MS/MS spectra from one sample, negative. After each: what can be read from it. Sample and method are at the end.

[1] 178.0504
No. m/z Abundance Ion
1 77.0394 6 C6H5-
2 134.0609 100 C8H8NO-
3 135.0642 6
4 178.0505 58 C9H8NO3- precursor
Annotation: Ion formula C9H8NO3-; adduct and structure open. It comes off at 5.0 min. Energy setting: 35.

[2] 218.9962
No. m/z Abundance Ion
1 79.9571 16
2 80.9649 3
3 124.0163 10 C6H4O3-•
4 139.0397 100 C7H7O3-
5 140.0431 8
6 218.9962 30 C7H7O6S- precursor
Annotation: Ion formula C7H7O6S-; adduct and structure open. Class: Organic sulfuric acids and derivatives. It comes off at 5.0 min. Energy setting: 35.

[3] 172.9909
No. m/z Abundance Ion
1 79.9572 15
2 93.0344 100 C6H5O-
3 94.0377 4
4 172.9910 83 C6H5O4S- precursor
Annotation: C6H6O4S, seen as [M-H]-; assigned to Phenylsulfate, O=S(=O)(O)Oc1ccccc1. Class: Organic sulfuric acids and derivatives. It comes off at 5.0 min. Energy setting: 35.
Structure candidates for C6H6O4S [M-H]-, most likely first: Phenylsulfate, O=S(=O)(O)Oc1ccccc1 0.94 | none of these 0.06

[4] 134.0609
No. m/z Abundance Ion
1 56.0140 5 C2H2NO-
2 75.0663 2
3 77.0395 15 C6H5-
4 134.0609 100 C8H8NO- precursor
Annotation: Ion formula C8H8NO-; adduct and structure open. May be an in-source fragment. It comes off at 5.0 min. Energy setting: 35.

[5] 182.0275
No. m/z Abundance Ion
1 41.9986 1 CNO-
2 58.0297 2 C2H4NO-
3 81.0344 2 C5H5O-
4 87.0167 1
5 95.0498 1 C6H7O-
6 132.0675 1
7 138.0558 8 C7H8NO2-
8 138.0627 2
9 140.0175 8 C6H6NOS-
10 168.0059 2
11 182.0277 100 C8H8NO2S- precursor
Annotation: Ion formula C8H8NO2S-; adduct and structure open. May be an in-source fragment. It comes off at 5.0 min. Energy setting: 35.

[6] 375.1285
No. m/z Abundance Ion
1 59.0137 26 C2H3O2-
2 71.0137 27 C3H3O2-
3 72.9929 10 C2HO3-
4 75.0086 45 C2H3O3-
5 85.0292 50 C4H5O2-
6 87.0085 12 C3H3O3-
7 89.0242 10 C3H5O3-
8 95.0136 11 C5H3O2-
9 99.0085 13 C4H3O3-
10 113.0241 100 C5H5O3-
11 119.0864 11 C9H11-
12 193.0349 11 C6H9O7-
13 199.0970 40 C10H15O4-
14 375.1289 54 C16H23O10- precursor
Annotation: C16H23O10-; most likely C16H24O10 as [M-H]-. No structure assigned. It comes off at 5.0 min. Energy setting: 35.

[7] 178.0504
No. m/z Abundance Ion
1 56.0142 4
2 77.0395 5 C6H5-
3 132.0454 3
4 134.0609 100 C8H8NO-
5 135.0640 6
6 178.0505 56 C9H8NO3- precursor
Annotation: Ion formula C9H8NO3-; adduct and structure open. It comes off at 5.0 min. Energy setting: 35.

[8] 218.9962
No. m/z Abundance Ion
1 79.9571 17
2 80.9650 3
3 124.0163 11 C6H4O3-•
4 139.0398 100 C7H7O3-
5 140.0432 7
6 218.9963 28 C7H7O6S- precursor
Annotation: Ion formula C7H7O6S-; adduct and structure open. Class: Organic sulfuric acids and derivatives. It comes off at 5.0 min. Energy setting: 35.

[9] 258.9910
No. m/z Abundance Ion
1 179.0345 100 C9H7O4-
2 180.0379 10
3 258.9911 15 C9H7O7S- precursor
Annotation: C9H7O7S-; most likely C9H8O7S as [M-H]-. No structure assigned. It comes off at 5.0 min. Energy setting: 35.
Structure candidates for C9H8O7S [M-H]-, most likely first: caffeic acid 3-sulfate, O=C(O)C=Cc1ccc(O)c(OS(=O)(=O)O)c1 0.17 | Caffeic acid 4-O-sulfate, O=C(O)C=Cc1ccc(OS(=O)(=O)O)c(O)c1 0.17 | none of these 0.66

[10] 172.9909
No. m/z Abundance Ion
1 79.9571 16
2 93.0343 100 C6H5O-
3 94.0377 5
4 172.9910 71 C6H5O4S- precursor
Annotation: C6H6O4S, seen as [M-H]-; assigned to Phenylsulfate, O=S(=O)(O)Oc1ccccc1. Class: Organic sulfuric acids and derivatives. It comes off at 5.0 min. Energy setting: 35.
Structure candidates for C6H6O4S [M-H]-, most likely first: Phenylsulfate, O=S(=O)(O)Oc1ccccc1 0.94 | none of these 0.06

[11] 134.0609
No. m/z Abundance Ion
1 43.0346 3
2 56.0142 4 C2H2NO-
3 77.0394 17 C6H5-
4 96.0277 3
5 134.0610 100 C8H8NO- precursor
Annotation: Ion formula C8H8NO-; adduct and structure open. May be an in-source fragment. It comes off at 5.0 min. Energy setting: 35.

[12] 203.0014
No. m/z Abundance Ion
1 79.9571 31
2 108.0214 14 C6H4O2-•
3 123.0449 100 C7H7O2-
4 124.0481 7
5 203.0014 46 C7H7O5S- precursor
Annotation: C7H7O5S-; most likely C7H8O5S as [M-H]-. No structure assigned. Class: Organic sulfuric acids and derivatives. It comes off at 5.0 min. Energy setting: 35.
Structure candidates for C7H8O5S [M-H]-, most likely first: 2-Methoxyphenol sulfate, COc1ccccc1OS(=O)(=O)O 0.26 | 3-Methoxyphenol sulfate, COc1cccc(OS(=O)(=O)O)c1 0.07 | none of these 0.67

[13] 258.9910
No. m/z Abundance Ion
1 179.0345 100 C9H7O4-
2 180.0378 9
3 258.9912 15 C9H7O7S- precursor
Annotation: C9H7O7S-; most likely C9H8O7S as [M-H]-. No structure assigned. It comes off at 5.0 min. Energy setting: 35.
Structure candidates for C9H8O7S [M-H]-, most likely first: caffeic acid 3-sulfate, O=C(O)C=Cc1ccc(O)c(OS(=O)(=O)O)c1 0.17 | Caffeic acid 4-O-sulfate, O=C(O)C=Cc1ccc(OS(=O)(=O)O)c(O)c1 0.17 | none of these 0.66

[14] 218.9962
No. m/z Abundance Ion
1 79.9571 18
2 80.9650 3
3 124.0163 13 C6H4O3-•
4 139.0398 100 C7H7O3-
5 140.0431 8
6 218.9963 34 C7H7O6S- precursor
Annotation: Ion formula C7H7O6S-; adduct and structure open. Class: Organic sulfuric acids and derivatives. It comes off at 5.0 min. Energy setting: 35.

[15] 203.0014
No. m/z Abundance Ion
1 79.9571 33
2 108.0214 12 C6H4O2-•
3 123.0449 100 C7H7O2-
4 124.0482 7
5 203.0014 49 C7H7O5S- precursor
Annotation: C7H7O5S-; most likely C7H8O5S as [M-H]-. No structure assigned. Class: Organic sulfuric acids and derivatives. It comes off at 5.0 min. Energy setting: 35.
Structure candidates for C7H8O5S [M-H]-, most likely first: 2-Methoxyphenol sulfate, COc1ccccc1OS(=O)(=O)O 0.26 | 3-Methoxyphenol sulfate, COc1cccc(OS(=O)(=O)O)c1 0.07 | none of these 0.67

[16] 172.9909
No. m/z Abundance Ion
1 79.9571 16
2 93.0343 100 C6H5O-
3 94.0378 4
4 172.9910 76 C6H5O4S- precursor
Annotation: C6H6O4S, seen as [M-H]-; assigned to Phenylsulfate, O=S(=O)(O)Oc1ccccc1. Class: Organic sulfuric acids and derivatives. It comes off at 5.0 min. Energy setting: 35.
Structure candidates for C6H6O4S [M-H]-, most likely first: Phenylsulfate, O=S(=O)(O)Oc1ccccc1 0.94 | none of these 0.06

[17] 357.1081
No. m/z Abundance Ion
1 134.0608 31 C8H8NO-
2 178.0504 100 C9H8NO3-
3 179.0540 9
Annotation: Ion formula C18H17N2O6-; adduct and structure open. It comes off at 5.0 min. Energy setting: 35.

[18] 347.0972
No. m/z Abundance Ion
1 59.0137 22 C2H3O2-
2 71.0137 12 C3H3O2-
3 75.0085 10 C2H3O3-
4 85.0292 42 C4H5O2-
5 95.0136 15 C5H3O2-
6 99.0085 13 C4H3O3-
7 103.0033 11 C3H3O4-
8 113.0242 91 C5H5O3-
9 117.0190 8 C4H5O4-
10 127.0762 25 C7H11O2-
11 171.0658 100 C8H11O4-
12 172.0689 7
13 175.0241 12 C6H7O6-
14 193.0348 6 C6H9O7-
Annotation: C14H19O10-; most likely C14H20O10 as [M-H]-. No structure assigned. It comes off at 5.0 min. Energy setting: 35.

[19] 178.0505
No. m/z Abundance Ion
1 56.0141 3
2 77.0395 6 C6H5-
3 134.0609 100 C8H8NO-
4 135.0641 6
5 178.0505 53 C9H8NO3- precursor
Annotation: Ion formula C9H8NO3-; adduct and structure open. It comes off at 5.0 min. Energy setting: 35.

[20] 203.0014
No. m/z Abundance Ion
1 79.9571 34
2 108.0214 14 C6H4O2-•
3 123.0449 100 C7H7O2-
4 124.0483 7
5 203.0014 49 C7H7O5S- precursor
Annotation: C7H7O5S-; most likely C7H8O5S as [M-H]-. No structure assigned. Class: Organic sulfuric acids and derivatives. It comes off at 5.0 min. Energy setting: 35.
Structure candidates for C7H8O5S [M-H]-, most likely first: 2-Methoxyphenol sulfate, COc1ccccc1OS(=O)(=O)O 0.26 | 3-Methoxyphenol sulfate, COc1cccc(OS(=O)(=O)O)c1 0.07 | none of these 0.67

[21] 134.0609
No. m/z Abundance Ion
1 56.0141 4 C2H2NO-
2 63.9380 3
3 77.0395 17 C6H5-
4 87.0482 3
5 134.0609 100 C8H8NO- precursor
Annotation: Ion formula C8H8NO-; adduct and structure open. May be an in-source fragment. It comes off at 5.0 min. Energy setting: 35.

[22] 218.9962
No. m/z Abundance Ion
1 79.9571 18
2 80.9650 3
3 124.0163 14 C6H4O3-•
4 139.0397 100 C7H7O3-
5 140.0431 7
6 218.9963 30 C7H7O6S- precursor
Annotation: Ion formula C7H7O6S-; adduct and structure open. Class: Organic sulfuric acids and derivatives. It comes off at 5.0 min. Energy setting: 35.

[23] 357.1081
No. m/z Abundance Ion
1 134.0608 30 C8H8NO-
2 178.0504 100 C9H8NO3-
3 179.0540 9
Annotation: Ion formula C18H17N2O6-; adduct and structure open. It comes off at 5.0 min. Energy setting: 35.

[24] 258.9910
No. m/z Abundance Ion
1 179.0345 100 C9H7O4-
2 180.0119 4
3 180.0378 10
4 258.9911 16 C9H7O7S- precursor
Annotation: C9H7O7S-; most likely C9H8O7S as [M-H]-. No structure assigned. It comes off at 5.0 min. Energy setting: 35.
Structure candidates for C9H8O7S [M-H]-, most likely first: caffeic acid 3-sulfate, O=C(O)C=Cc1ccc(O)c(OS(=O)(=O)O)c1 0.17 | Caffeic acid 4-O-sulfate, O=C(O)C=Cc1ccc(OS(=O)(=O)O)c(O)c1 0.17 | none of these 0.66

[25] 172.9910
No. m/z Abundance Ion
1 79.9572 16
2 93.0344 100 C6H5O-
3 94.0377 4
4 172.9910 75 C6H5O4S- precursor
Annotation: C6H6O4S, seen as [M-H]-; assigned to Phenylsulfate, O=S(=O)(O)Oc1ccccc1. Class: Organic sulfuric acids and derivatives. It comes off at 5.0 min. Energy setting: 35.
Structure candidates for C6H6O4S [M-H]-, most likely first: Phenylsulfate, O=S(=O)(O)Oc1ccccc1 0.94 | none of these 0.06

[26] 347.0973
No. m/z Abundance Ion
1 59.0137 25 C2H3O2-
2 71.0137 13 C3H3O2-
3 75.0085 11 C2H3O3-
4 85.0292 45 C4H5O2-
5 89.0242 8 C3H5O3-
6 95.0136 15 C5H3O2-
7 99.0084 15 C4H3O3-
8 103.0034 10 C3H3O4-
9 113.0241 100 C5H5O3-
10 117.0188 10 C4H5O4-
11 127.0762 22 C7H11O2-
12 171.0562 16
13 171.0656 95 C8H11O4-
14 175.0245 11 C6H7O6-
Annotation: C14H19O10-; most likely C14H20O10 as [M-H]-. No structure assigned. It comes off at 5.0 min. Energy setting: 35.

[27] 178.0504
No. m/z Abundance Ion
1 77.0394 6 C6H5-
2 134.0609 100 C8H8NO-
3 135.0642 6
4 178.0505 56 C9H8NO3- precursor
Annotation: Ion formula C9H8NO3-; adduct and structure open. It comes off at 5.1 min. Energy setting: 35.

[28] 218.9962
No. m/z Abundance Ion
1 79.9571 19
2 124.0163 16 C6H4O3-•
3 139.0397 100 C7H7O3-
4 140.0431 7
5 218.9962 29 C7H7O6S- precursor
Annotation: Ion formula C7H7O6S-; adduct and structure open. Class: Organic sulfuric acids and derivatives. It comes off at 5.1 min. Energy setting: 35.

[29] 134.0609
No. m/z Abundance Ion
1 56.0141 4 C2H2NO-
2 71.9827 4
3 77.0396 12 C6H5-
4 105.8974 4
5 122.1458 4
6 134.0610 100 C8H8NO- precursor
Annotation: Ion formula C8H8NO-; adduct and structure open. May be an in-source fragment. It comes off at 5.1 min. Energy setting: 35.

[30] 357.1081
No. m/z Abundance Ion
1 134.0608 31 C8H8NO-
2 178.0504 100 C9H8NO3-
3 179.0538 9
Annotation: Ion formula C18H17N2O6-; adduct and structure open. It comes off at 5.1 min. Energy setting: 35.

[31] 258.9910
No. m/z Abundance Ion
1 179.0345 100 C9H7O4-
2 180.0119 7
3 180.0380 10
4 258.9911 17 C9H7O7S- precursor
Annotation: C9H7O7S-; most likely C9H8O7S as [M-H]-. No structure assigned. It comes off at 5.1 min. Energy setting: 35.
Structure candidates for C9H8O7S [M-H]-, most likely first: caffeic acid 3-sulfate, O=C(O)C=Cc1ccc(O)c(OS(=O)(=O)O)c1 0.17 | Caffeic acid 4-O-sulfate, O=C(O)C=Cc1ccc(OS(=O)(=O)O)c(O)c1 0.17 | none of these 0.66

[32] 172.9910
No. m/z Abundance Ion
1 79.9571 15
2 93.0343 100 C6H5O-
3 94.0377 4
4 172.9910 72 C6H5O4S- precursor
Annotation: C6H6O4S, seen as [M-H]-; assigned to Phenylsulfate, O=S(=O)(O)Oc1ccccc1. Class: Organic sulfuric acids and derivatives. It comes off at 5.1 min. Energy setting: 35.
Structure candidates for C6H6O4S [M-H]-, most likely first: Phenylsulfate, O=S(=O)(O)Oc1ccccc1 0.94 | none of these 0.06

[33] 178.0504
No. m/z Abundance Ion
1 56.0141 3
2 77.0395 5 C6H5-
3 134.0609 100 C8H8NO-
4 135.0638 6
5 178.0506 55 C9H8NO3- precursor
Annotation: Ion formula C9H8NO3-; adduct and structure open. It comes off at 5.1 min. Energy setting: 35.

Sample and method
Acquired on: Thermo Orbitrap Exploris 480
Run type: pooled QC
Sample: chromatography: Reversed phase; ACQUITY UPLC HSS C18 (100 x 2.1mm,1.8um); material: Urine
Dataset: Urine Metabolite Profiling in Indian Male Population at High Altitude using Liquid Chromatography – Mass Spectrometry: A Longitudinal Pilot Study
